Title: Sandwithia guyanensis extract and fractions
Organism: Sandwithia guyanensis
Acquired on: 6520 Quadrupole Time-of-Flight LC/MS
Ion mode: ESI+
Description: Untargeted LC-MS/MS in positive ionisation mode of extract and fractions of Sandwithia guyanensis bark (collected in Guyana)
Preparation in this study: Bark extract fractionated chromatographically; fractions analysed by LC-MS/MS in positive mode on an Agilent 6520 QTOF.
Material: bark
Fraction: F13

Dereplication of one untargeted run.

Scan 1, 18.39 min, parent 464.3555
MAJOR (above 25% of base peak): [171.139 [C10H19O2+ (*CCOC(=O)C(CC)CCCC)]]
MINOR (below 25%): [45.032 57.070 [C4H9+ (*CCCC)] 73.028 [C3H5O2+] 171.194]
-> C24H46O7, seen as [M+NH4]+; assigned to Tetraethylene glycol di(2-ethylhexanoate), CCCCC(CC)C(=O)OCCOCCOCCOCCOC(=O)C(CC)CCCC. Class: Fatty Acyls. Estimated probability 0.91.
Chance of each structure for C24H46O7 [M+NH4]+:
Tetraethylene glycol di(2-ethylhexanoate), CCCCC(CC)C(=O)OCCOCCOCCOCCOC(=O)C(CC)CCCC (0.91)
none of these (0.09)

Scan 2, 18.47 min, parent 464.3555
MAJOR (above 25% of base peak): [57.070 [C4H9+ (*CCCC)] 171.138 [C10H19O2+ (*CCOC(=O)C(CC)CCCC)]]
MINOR (below 25%): [45.033 [C2H5O+] 99.042]
-> C24H46O7, seen as [M+NH4]+; assigned to Tetraethylene glycol di(2-ethylhexanoate), CCCCC(CC)C(=O)OCCOCCOCCOCCOC(=O)C(CC)CCCC. Class: Fatty Acyls. Estimated probability 0.91.
Chance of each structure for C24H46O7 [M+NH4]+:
Tetraethylene glycol di(2-ethylhexanoate), CCCCC(CC)C(=O)OCCOCCOCCOCCOC(=O)C(CC)CCCC (0.91)
none of these (0.09)

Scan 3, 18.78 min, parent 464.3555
MAJOR (above 25% of base peak): [57.070 [C4H9+ (*CCCC)] 171.137 [C10H19O2+ (*CCOC(=O)C(CC)CCCC)]]
MINOR (below 25%): [73.027 101.058 129.090 171.785 172.219 301.770]
-> C24H46O7, seen as [M+NH4]+; assigned to Tetraethylene glycol di(2-ethylhexanoate), CCCCC(CC)C(=O)OCCOCCOCCOCCOC(=O)C(CC)CCCC. Class: Fatty Acyls. Estimated probability 0.91.
Chance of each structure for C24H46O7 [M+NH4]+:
Tetraethylene glycol di(2-ethylhexanoate), CCCCC(CC)C(=O)OCCOCCOCCOCCOC(=O)C(CC)CCCC (0.91)
none of these (0.09)

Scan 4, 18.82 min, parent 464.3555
MAJOR (above 25% of base peak): [57.070 [C4H9+ (*CCCC)] 171.138 [C10H19O2+ (*CCOC(=O)C(CC)CCCC)]]
MINOR (below 25%): [73.028 [C3H5O2+] 73.045 107.083 172.139]
-> C24H46O7, seen as [M+NH4]+; assigned to Tetraethylene glycol di(2-ethylhexanoate), CCCCC(CC)C(=O)OCCOCCOCCOCCOC(=O)C(CC)CCCC. Class: Fatty Acyls. Estimated probability 0.91.
Chance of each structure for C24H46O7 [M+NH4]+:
Tetraethylene glycol di(2-ethylhexanoate), CCCCC(CC)C(=O)OCCOCCOCCOCCOC(=O)C(CC)CCCC (0.91)
none of these (0.09)

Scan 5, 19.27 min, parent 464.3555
MAJOR (above 25% of base peak): [57.070 [C4H9+ (*CCCC)] 171.138 [C10H19O2+ (*CCOC(=O)C(CC)CCCC)]]
MINOR (below 25%): [73.032 101.060 115.076 172.138]
-> C24H46O7, seen as [M+NH4]+; assigned to Tetraethylene glycol di(2-ethylhexanoate), CCCCC(CC)C(=O)OCCOCCOCCOCCOC(=O)C(CC)CCCC. Class: Fatty Acyls. Estimated probability 0.90.
Chance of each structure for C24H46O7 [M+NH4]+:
Tetraethylene glycol di(2-ethylhexanoate), CCCCC(CC)C(=O)OCCOCCOCCOCCOC(=O)C(CC)CCCC (0.90)
none of these (0.10)

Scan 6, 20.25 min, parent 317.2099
MAJOR (above 25% of base peak): [67.055 [C5H7+] 77.039 [C6H5+] 79.053 83.086 [C6H11+] 135.115 159.090 161.095 [C11H13O+] 167.085 [C13H11+] 197.131 211.147 [C16H19+] 215.143 [C15H19O+] 225.127 243.171 249.168 253.160 [C18H21O+ (loss of C2H8O2)]]
MINOR (below 25%): [55.053 [C4H7+] 81.069 [C6H9+] 95.084 96.090 107.048 107.084 157.101 [C12H13+] 158.865 187.078 187.145 190.078 208.126 227.139]
-> Composition C20H29O3+; not identified further. Estimated probability 0.98.
Chance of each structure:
delta-12-PGJ2 (LMFA03010020), CCCCCC(O)CC=C1C(=O)C=CC1CC=CCCCC(=O)O as [M+H-H2O]+ (0.06)
CC(C)=CC1CC(C)C2CCC(C)C3=C2C1(O)C(C)=C(O)C3=O as [M+H]+ (0.06)
none of these (0.88)

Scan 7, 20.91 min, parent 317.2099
MAJOR (above 25% of base peak): [69.070 [C5H9+] 79.056 83.085 [C6H11+] 90.903 97.063 105.070 [C8H9+] 106.076 107.048 119.086 [C9H11+] 131.085 [C10H11+] 133.100 143.085 [C11H11+] 145.100 [C11H13+] 161.097 171.080 [C12H11O+] 171.115 172.088 [C12H12O+•] 173.094 177.098 189.092 [C12H13O2+] 197.132 [C15H17+] 199.113 200.120 [C14H16O+•] 224.123 244.147 [C16H20O2+•] 271.170 [C18H23O2+ (loss of C2H6O)]]
MINOR (below 25%): [158.106 271.203]
-> Composition C20H29O3+; not identified further. Estimated probability 0.99.

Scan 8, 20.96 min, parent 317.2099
MAJOR (above 25% of base peak): [69.070 [C5H9+] 143.085 [C11H11+] 196.088 209.133]
MINOR (below 25%): [69.033 [C4H5O+] 79.983 93.907 95.084 97.065 [C6H9O+] 100.051 107.085 [C8H11+] 107.950 123.117 [C9H15+] 135.080 [C9H11O+] 145.097 155.087 159.076 169.101 [C13H13+] 175.109 182.071 183.118 196.123 197.128 215.179 [C16H23+] 217.157 229.122 [C15H17O2+ (loss of C5H12O)] 231.137 [C15H19O2+ (loss of C5H10O)] 241.262]
-> Composition C20H29O3+; not identified further. Estimated probability 0.97.

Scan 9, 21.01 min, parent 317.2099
MAJOR (above 25% of base peak): [67.055 [C5H7+] 69.033 [C4H5O+] 69.070 [C5H9+] 83.050 [C5H7O+] 107.084 121.062 133.098 147.080 [C10H11O+] 149.096 [C10H13O+] 159.080 [C11H11O+] 169.099 171.116 [C13H15+] 175.111 [C12H15O+] 195.118 199.148 [C15H19+] 211.146 214.079 214.137 215.140 223.149 262.837 281.189 [C20H25O+ (loss of 2 H2O)]]
MINOR (below 25%): [107.048 111.080 [C7H11O+] 130.075 158.105 159.117 [C12H15+] 159.913]
-> Composition C20H29O3+; not identified further. Estimated probability 0.96.
Chance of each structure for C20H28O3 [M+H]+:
phytocassane D, C=CC1=CC(=O)C2C(CCC3C(C)(C)C(O)C(=O)CC23C)C1C (0.13)
phytocassane E, C=CC1=CC(=O)C2C(CCC3C(C)(C)C(=O)CC(O)C23C)C1C (0.07)
Mytatrienediol, COc1ccc2c(c1)CCC1C2CCC2(C)C1CC(C)(O)C2O (0.07)
Phytocassane A, C=CC1=CC(=O)C2C(CCC3C(C)(C)C(=O)C(O)CC23C)C1C (0.04)
none of these (0.69)

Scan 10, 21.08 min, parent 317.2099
MAJOR (above 25% of base peak): [53.038 [C4H5+] 69.069 79.054 [C6H7+] 81.069 [C6H9+] 119.085 [C9H11+] 122.108 130.831 135.117 [C10H15+] 143.085 [C11H11+] 145.098 157.099 173.132 [C13H17+] 175.094 175.111 [C12H15O+] 183.113 197.132 [C15H17+] 199.803 211.147 243.140 243.175 [C17H23O+ (loss of C3H6O2)] 257.152]
MINOR (below 25%): [83.046 107.048 [C7H7O+] 169.100 [C13H13+] 187.212 189.123 231.970 253.198]
-> Composition C20H29O3+; not identified further. Estimated probability 0.96.

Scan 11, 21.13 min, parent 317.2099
MAJOR (above 25% of base peak): [79.054 [C6H7+] 81.068 83.050 [C5H7O+] 85.029 [C4H5O2+] 91.055 [C7H7+] 95.086 [C7H11+] 107.049 [C7H7O+] 107.086 [C8H11+] 129.068 135.115 155.087 156.093 [C12H12+•] 159.119 161.134 165.068 183.081 188.084 [C12H12O2+•] 195.116 215.144 [C15H19O+] 263.177]
MINOR (below 25%): [93.069 [C7H9+] 159.081 [C11H11O+] 172.092 175.109 189.122 197.132 [C15H17+] 242.126 255.174 [C18H23O+ (loss of C2H6O2)]]
-> Composition C20H29O3+; not identified further. Estimated probability 1.00.

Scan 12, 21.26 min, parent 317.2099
MAJOR (above 25% of base peak): [44.059 69.034 [C4H5O+] 69.069 [C5H9+] 93.070 [C7H9+] 119.086 [C9H11+] 135.080 [C9H11O+] 161.097 175.112 [C12H15O+] 175.149 [C13H19+] 185.099 187.111 [C13H15O+] 197.131 211.146 248.156 [C19H20+•]]
MINOR (below 25%): [87.108 107.086 [C8H11+] 123.114 145.101 [C11H13+] 161.185 162.061 163.072 181.100 183.118 185.130 196.085 231.138 [C15H19O2+ (loss of C5H10O)] 257.150 271.172]
-> Composition C20H29O3+; not identified further. Estimated probability 0.97.

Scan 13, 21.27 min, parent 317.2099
MAJOR (above 25% of base peak): [51.023 [C4H3+] 67.055 [C5H7+] 69.070 [C5H9+] 79.054 [C6H7+] 91.054 [C7H7+] 95.084 102.046 [C8H6+•] 107.085 [C8H11+] 128.056 155.083 172.086 217.123 [C14H17O2+]]
MINOR (below 25%): [76.922 83.085 102.066 109.099 117.069 121.099 153.067 159.079 165.070 [C13H9+] 174.929 201.122 204.955 211.110 237.161 255.171 270.814]
-> Composition C20H29O3+; not identified further. Estimated probability 1.00.

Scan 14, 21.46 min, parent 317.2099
MAJOR (above 25% of base peak): [57.069 [C4H9+] 67.054 [C5H7+] 71.048 [C4H7O+] 83.086 [C6H11+] 109.099 117.069 [C9H9+] 149.095 [C10H13O+] 161.093 163.148 [C12H19+] 211.111]
MINOR (below 25%): [55.055 [C4H7+] 69.069 [C5H9+] 79.052 81.070 [C6H9+] 111.078 119.085 [C9H11+] 135.079 143.083 145.064 [C10H9O+] 160.087 169.100 175.111 [C12H15O+] 177.089 182.108 192.090 198.139 [C15H18+•] 211.153 231.169]
-> Composition C20H29O3+; not identified further. Estimated probability 0.97.
Chance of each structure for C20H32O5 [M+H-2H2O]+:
PGI2, CCCCCC(O)C=CC1C(O)CC2OC(=CCCCC(=O)O)CC21 (0.06)
PGD2 (LMFA03010004), CCCCCC(O)C=CC1C(=O)CC(O)C1CC=CCCCC(=O)O (0.04)
none of these (0.90)

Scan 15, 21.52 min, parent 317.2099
MAJOR (above 25% of base peak): [69.069 [C5H9+] 83.085 [C6H11+] 107.085 [C8H11+] 121.101 [C9H13+] 135.119 149.094 157.100 164.874 169.102 257.153 [C17H21O2+ (loss of C3H8O)]]
MINOR (below 25%): [69.093 95.082 105.069 [C8H9+] 107.047 111.034 117.069 121.064 [C8H9O+] 123.114 133.101 [C10H13+] 135.150 173.059 174.943 175.109 182.108 211.144 228.147 239.179 [C18H23+ (loss of C2H6O3)] 310.198]
-> Composition C20H29O3+; not identified further. Estimated probability 0.98.

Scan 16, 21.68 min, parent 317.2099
MAJOR (above 25% of base peak): [55.055 [C4H7+] 67.055 [C5H7+] 83.085 [C6H11+] 91.055 [C7H7+] 97.063 107.047 147.078 175.110 187.113 197.133 [C15H17+] 239.143 [C17H19O+ (loss of C3H10O2)] 266.161]
MINOR (below 25%): [67.099 97.106 116.062 [C9H8+•] 119.081 119.095 123.118 [C9H15+] 159.118 [C12H15+] 184.123 185.129 197.799 203.136 211.148 [C16H19+] 282.288]
-> Composition C20H29O3+; not identified further. Estimated probability 0.99.

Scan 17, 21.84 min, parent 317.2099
MAJOR (above 25% of base peak): [67.055 [C5H7+] 79.055 [C6H7+] 91.053 [C7H7+] 106.071 107.086 [C8H11+] 109.065 [C7H9O+] 135.117 [C10H15+] 155.084 157.100 [C12H13+] 168.091 173.096 [C12H13O+] 182.110 [C14H14+•] 185.129 189.090 200.118 201.090 [C13H13O2+] 203.141]
MINOR (below 25%): [77.035 95.086 [C7H11+] 107.048 [C7H7O+] 143.078 145.097 147.112 161.130 181.103 196.244 201.123 207.009]
-> Composition C20H29O3+; not identified further. Estimated probability 0.98.

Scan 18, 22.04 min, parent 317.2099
MAJOR (above 25% of base peak): [69.033 [C4H5O+] 79.054 [C6H7+] 81.071 [C6H9+] 83.049 [C5H7O+] 95.085 [C7H11+] 147.114 157.102 [C12H13+] 159.113 163.112 [C11H15O+] 171.116 [C13H15+] 175.110 177.087 189.088 215.143 [C15H19O+] 241.156]
MINOR (below 25%): [69.069 79.073 93.068 107.048 119.085 156.091 169.100 194.103 197.092 211.112 211.145 243.135 243.211 [C18H27+ (loss of C2H2O3)]]
-> Composition C20H29O3+; not identified further. Estimated probability 0.98.

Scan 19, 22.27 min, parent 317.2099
MAJOR (above 25% of base peak): [55.053 81.069 [C6H9+] 85.063 91.055 [C7H7+] 95.086 [C7H11+] 103.056 107.049 [C7H7O+] 107.085 [C8H11+] 145.100 [C11H13+] 147.117 [C11H15+] 160.087 170.107 173.097 201.124 213.128 [C15H17O+]]
MINOR (below 25%): [81.093 105.069 [C8H9+] 107.119 137.057 174.198 174.962 185.133 [C14H17+] 218.124]
-> Composition C20H29O3+; not identified further. Estimated probability 0.97.

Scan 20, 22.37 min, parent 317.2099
MAJOR (above 25% of base peak): [55.054 [C4H7+] 81.070 [C6H9+] 83.012 [C4H3O2+] 125.059 [C7H9O2+] 160.049 197.133 [C15H17+] 281.188]
MINOR (below 25%): [57.034 [C3H5O+] 67.053 69.069 [C5H9+] 79.053 83.049 [C5H7O+] 88.955 93.073 107.050 [C7H7O+] 107.084 119.084 123.079 145.099 151.113 168.090 173.097 174.102 176.069 189.126 229.741 231.132 248.269]
-> Composition C20H29O3+; not identified further. Estimated probability 0.99.

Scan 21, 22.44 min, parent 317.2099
MAJOR (above 25% of base peak): [55.054 [C4H7+] 69.071 [C5H9+] 93.070 [C7H9+] 95.085 [C7H11+] 107.085 [C8H11+] 109.063 121.100 135.115 145.102 [C11H13+] 169.100 175.110 183.116 [C14H15+] 186.103 [C13H14O+•] 197.128 243.174 [C17H23O+ (loss of C3H6O2)]]
MINOR (below 25%): [78.083 79.089 105.069 [C8H9+] 119.083 131.085 [C10H11+] 149.846 161.097 [C11H13O+] 169.136 187.107 190.192 210.215 233.912 243.228]
-> Composition C20H29O3+; not identified further. Estimated probability 0.99.
Chance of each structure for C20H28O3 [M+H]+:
5,6-epoxyretinoate, CC(C=CC12OC1(C)CCCC2(C)C)=CC=CC(C)=CC(=O)O (0.19)
hydroxyretinoate, CC(C=CC1=C(C)C(O)CCC1(C)C)=CC=CC(C)=CC(=O)O (0.12)
C=CC1(C)CC2CCC3C(C)(C(=O)O)CCCC3(C)C2=CC1=O (0.04)
none of these (0.65)

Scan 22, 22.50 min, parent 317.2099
MAJOR (above 25% of base peak): [67.055 [C5H7+] 85.064 [C5H9O+] 95.085 [C7H11+] 119.086 [C9H11+] 121.064 [C8H9O+] 131.085 133.100 135.046 135.116 [C10H15+] 137.059 [C8H9O2+] 143.084 147.112 155.082 173.132 175.111 [C12H15O+] 197.134 226.134 [C16H18O+•]]
MINOR (below 25%): [142.077 159.112 170.103 176.057 188.800 213.128 [C15H17O+] 226.180 226.222 233.132 [C18H17+ (loss of C2H12O3)] 248.154 253.910]
-> Composition C20H29O3+; not identified further. Estimated probability 0.96.

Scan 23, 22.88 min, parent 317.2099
MAJOR (above 25% of base peak): [69.033 [C4H5O+] 81.070 [C6H9+] 83.049 [C5H7O+] 107.049 [C7H7O+] 109.099 130.077 [C10H10+•] 135.044 [C8H7O2+] 135.113 147.115 181.830 197.133 [C15H17+] 199.148 [C15H19+] 203.106 [C13H15O2+] 223.146]
MINOR (below 25%): [71.046 107.083 117.065 119.882 146.071 159.115 165.066 171.112 177.090 195.116 207.113 213.162 231.135 281.185]
-> Composition C20H29O3+; not identified further. Estimated probability 0.97.

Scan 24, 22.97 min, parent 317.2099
MAJOR (above 25% of base peak): [69.034 [C4H5O+] 79.053 81.068 83.049 [C5H7O+] 105.070 [C8H9+] 135.113 147.079 182.106 187.111 [C13H15O+] 237.156]
MINOR (below 25%): [69.057 71.049 [C4H7O+] 107.075 120.091 123.114 142.076 153.903 157.097 168.857 179.105 179.970 207.115 238.171 [C18H22+•]]
-> Composition C20H29O3+; not identified further. Estimated probability 0.97.
